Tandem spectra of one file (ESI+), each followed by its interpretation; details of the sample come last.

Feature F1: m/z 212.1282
strong (>30%): 112.040 [C5H6NO2+] 194.117 [C11H16NO2+ (H2O lost)]
medium (5-30%): 212.128 [C11H18NO3+ precursor] 113.024 [C5H5O3+ (C6H13N lost)] 83.086 [C6H11+] 100.113 [C6H14N+]
weak (<5%): 152.116 81.070 176.152 85.029 149.133 107.086 93.070 136.120 135.117 124.048 95.086 108.089 110.105 148.120 134.105 166.132
The ion is C11H18NO3+. Retention 6.8 min.

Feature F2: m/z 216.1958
strong (>30%): 163.148 [C12H19+ (2 H2O + NH3 lost)] 181.159 [C12H21O+ (H2O + NH3 lost)] 83.086 [C6H11+] 97.102 [C7H13+] 107.086 [C8H11+]
medium (5-30%): 81.070 [C6H9+] 121.101 198.185 [C12H24NO+ (H2O lost)] 95.086 [C7H11+] 111.081 [C7H11O+] 97.065 [C6H9O+] 125.096 93.070 [C7H9+] 216.196 [C12H26NO2+ precursor] 109.101 [C8H13+] 135.117 [C10H15+ (C2H11NO2 lost)] 123.117 [C9H15+ (C3H11NO2 lost)] 114.092 [C6H12NO+] 139.112 [C9H15O+ (C3H11NO lost)] 100.076 [C5H10NO+] 85.065 [C5H9O+] 112.076 [C6H10NO+]
The ion is C12H26NO2+. Retention 6.8 min.

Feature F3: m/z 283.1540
strong (>30%): 139.075 [C8H11O2+] 97.065 [C6H9O+] 123.081 107.086 [C8H11+] 265.143 [C15H21O4+ (H2O lost)] 109.101 [C8H13+]
medium (5-30%): 95.086 [C7H11+] 223.132 109.065 [C7H9O+] 265.179 113.060 [C6H9O2+] 219.138 [C14H19O2+ (CH2O2 + H2O lost)] 247.169 111.081 [C7H11O+] 181.086 [C10H13O3+] 121.101 247.133 [C15H19O3+ (2 H2O lost)] 137.096 [C9H13O+] 159.117 [C12H15+] 205.122 [C13H17O2+ (C2H6O3 lost)] 119.086 [C9H11+] 177.127 [C12H17O+]
The ion is C15H23O5+. Retention 6.9 min.

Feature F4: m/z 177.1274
strong (>30%): 159.117 [C12H15+ (H2O lost)] 177.127 [C12H17O+ precursor] 119.086 [C9H11+ (C3H6O lost)] 121.101 135.117 [C10H15+ (C2H2O lost)] 107.086 [C8H11+ (C4H6O lost)] 131.086 [C10H11+ (C2H6O lost)]
medium (5-30%): 149.133 [C11H17+ (CO lost)] 159.081 93.070 [C7H9+ (C5H8O lost)] 135.081 [C9H11O+ (C3H6 lost)] 144.093 [C11H12+•] 149.096 [C10H13O+ (C2H4 lost)] 105.070 [C8H9+ (C4H8O lost)] 91.055 [C7H7+ (C5H10O lost)] 95.013 117.070 [C9H9+ (C3H8O lost)] 109.029 133.101 [C10H13+ (C2H4O lost)] 121.065 [C8H9O+ (C4H8 lost)] 95.086 [C7H11+ (C5H6O lost)] 149.023
The ion is C12H17O+. Possibly an in-source product of F3. Retention 6.9 min.

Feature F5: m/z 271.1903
strong (>30%): 115.076 [C6H11O2+]
medium (5-30%): 121.101 123.081 97.065 [C6H9O+] 155.107 [C9H15O2+] 226.123 107.086 [C8H11+] 109.102 [C8H13+] 139.112 [C9H15O+] 119.086 [C9H11+] 95.086 [C7H11+] 235.169 [C15H23O2+ (2 H2O lost)] 137.096 [C9H13O+] 133.101 [C10H13+] 235.133 207.138 [C13H19O2+ (C2H8O2 lost)] 147.117 [C11H15+] 159.117 [C12H15+] 99.081 [C6H11O+] 253.143 177.127 [C12H17O+ (C3H10O3 lost)] 175.112 [C12H15O+ (C3H12O3 lost)]
Ion C15H27O4+, likely [M+H]+ of C15H26O4; structure open. Retention 6.9 min.

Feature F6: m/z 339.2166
strong (>30%): 123.081
medium (5-30%): 121.101 183.102 [C10H15O3+] 321.170 95.086 [C7H11+] 107.086 [C8H11+] 303.159 119.086 [C9H11+] 109.065 [C7H9O+] 163.112 [C11H15O+] 275.164 [C17H23O3+ (C2H8O2 lost)] 109.102 [C8H13+] 97.065 [C6H9O+] 137.096 [C9H13O+] 159.117 [C12H15+] 133.101 [C10H13+]
weak (<5%): 145.101 [C11H13+] 135.080 [C9H11O+] 93.070 [C7H9+] 139.075 [C8H11O2+] 257.154 [C17H21O2+ (C2H10O3 lost)] 111.081 [C7H11O+]
The ion is C19H31O5+. Retention 6.9 min.

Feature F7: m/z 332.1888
strong (>30%): 248.131 [C11H22NO3S+ (C5H8O lost)] 169.105 [C10H17S+] 202.126 [C10H20NOS+]
medium (5-30%): 184.116 [C10H18NS+] 198.149 [C11H20NO2+] 167.089 [C10H15S+] 296.168 [C16H26NO2S+ (2 H2O lost)] 139.075 [C8H11O2+] 270.188 [C15H28NOS+ (CH2O3 lost)] 186.131 [C10H20NS+] 332.189 [C16H30NO4S+ precursor] 127.058 [C7H11S+] 107.086 [C8H11+] 109.101 [C8H13+] 102.092 [C5H12NO+] 95.086 [C7H11+] 279.159 135.117 [C10H15+] 283.154 237.148 [C14H21O3+ (C2H9NOS lost)] 93.070 [C7H9+] 233.154 [C15H21O2+ (CH9NO2S lost)]
Ion C16H30NO4S+, likely [M+H]+ of C16H29NO4S; structure open. Retention 6.9 min.

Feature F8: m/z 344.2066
strong (>30%): 97.065 [C6H9O+] 111.081 [C7H11O+] 309.170 [C17H25O5+ (H2O + NH3 lost)] 123.081 291.160 [C17H23O4+ (2 H2O + NH3 lost)] 113.060 [C6H9O2+] 95.086 [C7H11+] 109.102 [C8H13+] 109.065 [C7H9O+] 291.196 139.075 [C8H11O2+] 121.101 107.086 [C8H11+] 327.180 [C17H27O6+ (NH3 lost)] 99.045 [C5H7O2+] 137.096 [C9H13O+] 309.207 263.165 [C16H23O3+ (CH7NO3 lost)]
medium (5-30%): 273.149 [C17H21O3+ (H9NO3 lost)] 245.154 [C16H21O2+ (CH9NO4 lost)] 85.065 [C5H9O+] 169.086 [C9H13O3+]
The ion is C17H30NO6+. Retention 6.9 min.

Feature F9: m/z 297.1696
strong (>30%): 135.080 [C9H11O+] 123.081 109.101 [C8H13+] 251.164 [C15H23O3+ (CH2O2 lost)] 107.086 [C8H11+] 279.159 [C16H23O4+ (H2O lost)] 111.044 [C6H7O2+] 121.101 261.148 [C16H21O3+ (2 H2O lost)] 95.086 [C7H11+] 209.153 [C13H21O2+ (C3H4O3 lost)] 99.044 [C5H7O2+] 135.117 [C10H15+] 233.154 [C15H21O2+ (CH2O2 + H2O lost)] 119.086 [C9H11+] 125.096 [C8H13O+] 137.096 [C9H13O+] 83.086 [C6H11+] 109.065 [C7H9O+] 133.101 [C10H13+] 97.065 [C6H9O+] 159.117 [C12H15+]
The ion is C16H25O5+. Retention 6.9 min.

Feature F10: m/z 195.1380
strong (>30%): 137.096 [C9H13O+ (C3H6O lost)] 195.138 [C12H19O2+ precursor] 121.101 107.086 [C8H11+ (C4H8O2 lost)] 177.127 [C12H17O+ (H2O lost)] 135.117 [C10H15+ (C2H4O2 lost)] 139.075 [C8H11O2+ (C4H8 lost)] 149.133 [C11H17+ (CH2O2 lost)] 159.117 [C12H15+ (2 H2O lost)]
medium (5-30%): 93.070 [C7H9+] 119.086 [C9H11+ (C3H8O2 lost)] 135.081 [C9H11O+ (C3H8O lost)] 95.086 [C7H11+] 109.101 [C8H13+ (C4H6O2 lost)] 111.081 [C7H11O+ (C5H8O lost)] 163.039 138.066 113.060 [C6H9O2+ (C6H10 lost)] 149.096 [C10H13O+ (C2H6O lost)] 177.091 153.091 [C9H13O2+ (C3H6 lost)] 153.127 [C10H17O+ (C2H2O lost)]
The ion is C12H19O2+. Retention 6.9 min.

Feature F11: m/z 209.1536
strong (>30%): 149.132 [C11H17+ (C2H4O2 lost)] 151.112 [C10H15O+ (C3H6O lost)] 109.101 [C8H13+] 191.143 [C13H19O+ (H2O lost)] 133.101 [C10H13+ (C3H8O2 lost)] 209.153 [C13H21O2+ precursor] 107.086 [C8H11+] 173.132 [C13H17+ (2 H2O lost)] 95.086 [C7H11+] 121.101 93.070 [C7H9+] 149.096 [C10H13O+ (C3H8O lost)] 135.117 [C10H15+ (C3H6O2 lost)]
medium (5-30%): 109.065 [C7H9O+] 85.065 [C5H9O+] 163.112 [C11H15O+ (C2H6O lost)] 163.148 [C12H19+ (CH2O2 lost)] 81.070 [C6H9+] 113.096 [C7H13O+ (C6H8O lost)] 191.107 147.117 [C11H15+ (C2H6O2 lost)] 131.086 [C10H11+ (C3H10O2 lost)]
The ion is C13H21O2+. Possibly an in-source product of F9. Retention 6.9 min.

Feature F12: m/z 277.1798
strong (>30%): 123.081 159.117 [C12H15+] 219.138 [C14H19O2+ (C3H6O lost)] 277.180 [C17H25O3+ precursor] 231.138 [C15H19O2+ (C2H6O lost)] 259.133
medium (5-30%): 107.086 [C8H11+] 201.127 [C14H17O+ (C3H8O2 lost)] 156.074 179.107 [C11H15O2+ (C6H10O lost)] 121.101 125.096 [C8H13O+] 259.169 [C17H23O2+ (H2O lost)] 161.096 [C11H13O+] 119.086 [C9H11+] 109.065 [C7H9O+] 217.123 [C14H17O2+ (C3H8O lost)] 87.045 [C4H7O2+] 171.117 [C13H15+] 177.127 [C12H17O+] 213.127 [C15H17O+ (C2H8O2 lost)] 133.101 [C10H13+]
The ion is C17H25O3+. Retention 6.9 min.

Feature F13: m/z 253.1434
strong (>30%): 175.112 [C12H15O+ (C2H6O3 lost)] 177.091 [C11H13O2+ (C3H8O2 lost)] 123.081 235.133 [C14H19O3+ (H2O lost)] 109.102 [C8H13+] 133.101 [C10H13+] 217.122 [C14H17O2+ (2 H2O lost)] 193.122 [C12H17O2+ (C2H4O2 lost)] 107.086 [C8H11+] 253.143 [C14H21O4+ precursor] 121.101 119.086 [C9H11+] 109.065 [C7H9O+] 189.127 [C13H17O+ (CH2O2 + H2O lost)] 95.086 [C7H11+] 147.117 [C11H15+] 235.169 97.065 [C6H9O+] 207.138 [C13H19O2+ (CH2O2 lost)] 135.080 [C9H11O+] 149.096 [C10H13O+] 137.096 [C9H13O+]
The ion is C14H21O4+. Retention 7.0 min.

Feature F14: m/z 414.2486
strong (>30%): 183.102 [C10H15O3+] 165.091 [C10H13O2+] 143.070 [C7H11O3+] 201.112 [C10H17O4+] 125.060 [C7H9O2+] 83.050 [C5H7O+]
medium (5-30%): 214.144 [C11H20NO3+] 95.050 [C6H7O+] 95.086 [C7H11+] 109.065 [C7H9O+] 139.112 [C9H15O+] 137.096 [C9H13O+] 123.081 207.101 [C12H15O3+] 285.185 [C19H25O2+] 140.107 [C8H14NO+] 97.065 [C6H9O+] 303.195 [C19H27O3+] 107.086 [C8H11+] 179.107 [C11H15O2+] 121.101 378.228 [C21H32NO5+ (2 H2O lost)]
Ion C21H36NO7+, likely [M+H]+ of C21H35NO7; structure open. Retention 7.0 min.

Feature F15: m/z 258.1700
strong (>30%): 113.060 [C6H9O2+] 241.143 [C13H21O4+ (NH3 lost)] 223.133 [C13H19O3+ (H2O + NH3 lost)] 111.081 [C7H11O+]
medium (5-30%): 177.127 [C12H17O+ (CH7NO3 lost)] 195.138 [C12H19O2+ (CH5NO2 lost)] 121.101 205.122 [C13H17O2+ (2 H2O + NH3 lost)]
weak (<5%): 111.044 [C6H7O2+] 149.133 176.152 136.120 159.117 135.117 149.096 95.086 119.086 109.102 85.065 96.089 93.070 97.065
The ion is C13H24NO4+. Likely class: Lactones. Retention 7.0 min.

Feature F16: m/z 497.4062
strong (>30%): 497.405 [C27H53N4O4+ precursor] 100.113 [C6H14N+] 480.379 [C27H50N3O4+ (NH3 lost)] 280.227 [C17H30NO2+] 266.211 [C16H28NO2+] 283.238 [C16H31N2O2+]
medium (5-30%): 198.149 [C11H20NO2+] 297.254 [C17H33N2O2+] 265.227 [C16H29N2O+] 184.134 [C10H18NO2+] 83.086 [C6H11+] 279.243 [C17H31N2O+] 300.264 [C16H34N3O2+] 462.369 [C27H48N3O3+ (H2O + NH3 lost)] 314.280 [C17H36N3O2+] 298.237 121.101 284.222 [C16H30NO3+] 123.081 107.086 [C8H11+] 296.270 [C17H34N3O+] 109.065 [C7H9O+]
Ion C27H53N4O4+, likely [M+H]+ of C27H52N4O4; structure open. Retention 7.0 min.

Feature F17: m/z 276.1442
strong (>30%): 155.070 [C8H11O3+] 87.045 [C4H7O2+]
medium (5-30%): 173.081 [C8H13O4+] 97.065 [C6H9O+]
weak (<5%): 259.117 95.086 235.132 258.152 181.122 107.086 258.221 121.101 135.117 258.116 119.086 241.172 191.091 199.132 81.070 93.070 227.127 133.101
The ion is C12H22NO6+. Retention 7.0 min.

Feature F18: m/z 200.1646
strong (>30%): 182.154 [C11H20NO+ (H2O lost)] 83.086 [C6H11+] 200.164 [C11H22NO2+ precursor]
medium (5-30%): 98.060 [C5H8NO+] 111.081 [C7H11O+ (C4H11NO lost)] 109.101 [C8H13+ (C3H9NO2 lost)]
weak (<5%): 140.143 85.102 93.070 86.097
The ion is C11H22NO2+. Retention 7.0 min.

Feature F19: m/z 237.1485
strong (>30%): 111.044 [C6H7O2+] 237.148 [C14H21O3+ precursor] 219.138 [C14H19O2+ (H2O lost)] 179.107 [C11H15O2+ (C3H6O lost)] 159.117 [C12H15+ (C2H6O3 lost)] 121.101 191.143 [C13H19O+ (CH2O2 lost)]
medium (5-30%): 137.096 [C9H13O+] 201.127 [C14H17O+ (2 H2O lost)] 119.086 [C9H11+] 173.132 [C13H17+ (CH2O2 + H2O lost)] 177.127 [C12H17O+ (C2H4O2 lost)] 109.101 [C8H13+] 107.086 [C8H11+] 133.101 [C10H13+] 83.050 [C5H7O+] 95.086 [C7H11+] 123.081 161.096 [C11H13O+ (C3H8O2 lost)] 194.096 196.133 114.055
The ion is C14H21O3+. Retention 7.0 min.

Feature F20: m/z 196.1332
strong (>30%): 114.055 [C5H8NO2+ (C6H10 lost)]
medium (5-30%): 196.133 [C11H18NO2+ precursor] 82.029 [C4H4NO+] 83.086 [C6H11+]
weak (<5%): 96.045
The ion is C11H18NO2+. Retention 7.0 min.

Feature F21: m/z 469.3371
strong (>30%): 117.091 [C6H13O2+] 103.076 [C5H11O2+] 161.117 [C8H17O3+]
medium (5-30%): 175.133 [C9H19O3+] 101.060 [C5H9O2+] 115.076 [C6H11O2+] 143.070 [C7H11O3+] 219.159 [C11H23O4+] 97.065 [C6H9O+] 99.081 [C6H11O+] 123.081 101.097 [C6H13O+]
weak (<5%): 233.174 [C12H25O4+] 81.071 107.086 121.101 109.065 447.347 93.071 85.065 95.086 211.114
Ion C23H49O9+, likely [M+H]+ of C23H48O9; structure open. Retention 7.0 min.
Chance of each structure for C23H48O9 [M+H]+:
CCOCC(O)COC(C)COC(C)COC(C)COC(C)COC(C)COC(C)CO (10%)
CC(O)COC(C)COC(C)COC(C)COC(C)COC(C)COC(C)COCCO (in silico) (9%)
CC(CO)OCC(C)OCC(C)OCC(C)OCC(C)OCC(C)OCC(C)OCCO (in silico) (7%)
something else (74%)

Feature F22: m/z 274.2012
strong (>30%): 239.164 [C14H23O3+ (H2O + NH3 lost)] 175.148 [C13H19+ (CH9NO4 lost)] 211.169 [C13H23O2+ (CH5NO2 lost)] 135.117 [C10H15+] 95.086 [C7H11+] 193.159 [C13H21O+ (CH7NO3 lost)] 221.153 [C14H21O2+ (2 H2O + NH3 lost)] 203.143 [C14H19O+ (H9NO3 lost)] 111.117 [C8H15+] 257.174 [C14H25O4+ (NH3 lost)]
medium (5-30%): 119.086 [C9H11+] 151.148 [C11H19+] 133.101 [C10H13+] 109.101 [C8H13+] 115.076 [C6H11O2+] 123.117 [C9H15+] 81.070 [C6H9+] 101.060 [C5H9O2+] 161.132 [C12H17+] 179.143 [C12H19O+ (C2H9NO3 lost)] 107.086 [C8H11+] 153.127 [C10H17O+]
Ion C14H28NO4+, likely [M+NH4]+ of C14H24O4; structure open. Retention 7.0 min.

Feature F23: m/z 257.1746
strong (>30%): 135.117 [C10H15+] 175.148 [C13H19+ (CH6O4 lost)] 95.086 [C7H11+] 211.169 [C13H23O2+ (CH2O2 lost)] 203.143 [C14H19O+ (3 H2O lost)] 193.159 [C13H21O+ (CH2O2 + H2O lost)] 111.117 239.164 [C14H23O3+ (H2O lost)]
medium (5-30%): 119.086 [C9H11+] 221.153 [C14H21O2+ (2 H2O lost)] 151.148 [C11H19+] 133.101 [C10H13+] 109.101 [C8H13+] 81.070 [C6H9+] 115.076 [C6H11O2+] 107.086 [C8H11+] 161.132 [C12H17+ (C2H8O4 lost)] 179.143 145.101 153.127 101.060 [C5H9O2+] 121.101
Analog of Dodecanedioic acid (O=C(O)CCCCCCCCCCC(=O)O); mass difference +26.0157, +C2H2. Ion C14H25O4+, neutral C14H24O4. The formula is firmer than the structure. Possibly an in-source product of F22. Retention 7.0 min.

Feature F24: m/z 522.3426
strong (>30%): 522.343 [C29H48NO7+ precursor] 110.097 [C7H12N+]
medium (5-30%): 504.332 [C29H46NO6+ (H2O lost)] 434.327 [C26H44NO4+ (C3H4O3 lost)] 416.316 [C26H42NO3+]
weak (<5%): 486.321 [C29H44NO5+ (2 H2O lost)] 93.070 [C7H9+] 81.070 109.065 82.066 150.128 95.086 105.070 91.055 81.034 107.086 95.050 151.076 135.080 165.091 79.055 133.101
The ion is C29H48NO7+. Retention 7.1 min.

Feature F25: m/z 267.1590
strong (>30%): 123.081 169.086 [C9H13O3+ (C6H10O lost)] 109.065 [C7H9O+] 121.101
medium (5-30%): 249.149 [C15H21O3+ (H2O lost)] 267.160 [C15H23O4+ precursor] 163.112 [C11H15O+] 113.060 [C6H9O2+] 119.086 [C9H11+] 231.138 [C15H19O2+ (2 H2O lost)] 189.127 [C13H17O+ (C2H6O3 lost)] 203.143 [C14H19O+ (CH2O2 + H2O lost)] 109.101 [C8H13+] 135.080 [C9H11O+] 161.132 [C12H17+] 137.096 [C9H13O+] 107.086 [C8H11+] 95.086 [C7H11+] 139.075 [C8H11O2+] 185.132 [C14H17+ (CH6O4 lost)] 133.101 [C10H13+] 191.107 [C12H15O2+ (C3H8O2 lost)]
The ion is C15H23O4+. Retention 7.1 min.

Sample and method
Species named by the depositors: Bacillariophyta
Acquired on: Q Exactive
Preparation in this study: Culture extracts concentrated by PPL solid-phase extraction; analysed on a Q Exactive LC-MS.
Run details: extract: PPL solid-phase extraction
Dataset: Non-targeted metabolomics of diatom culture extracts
Tags: Diatom, Exometabolome, Environmental Metabolomics
MassIVE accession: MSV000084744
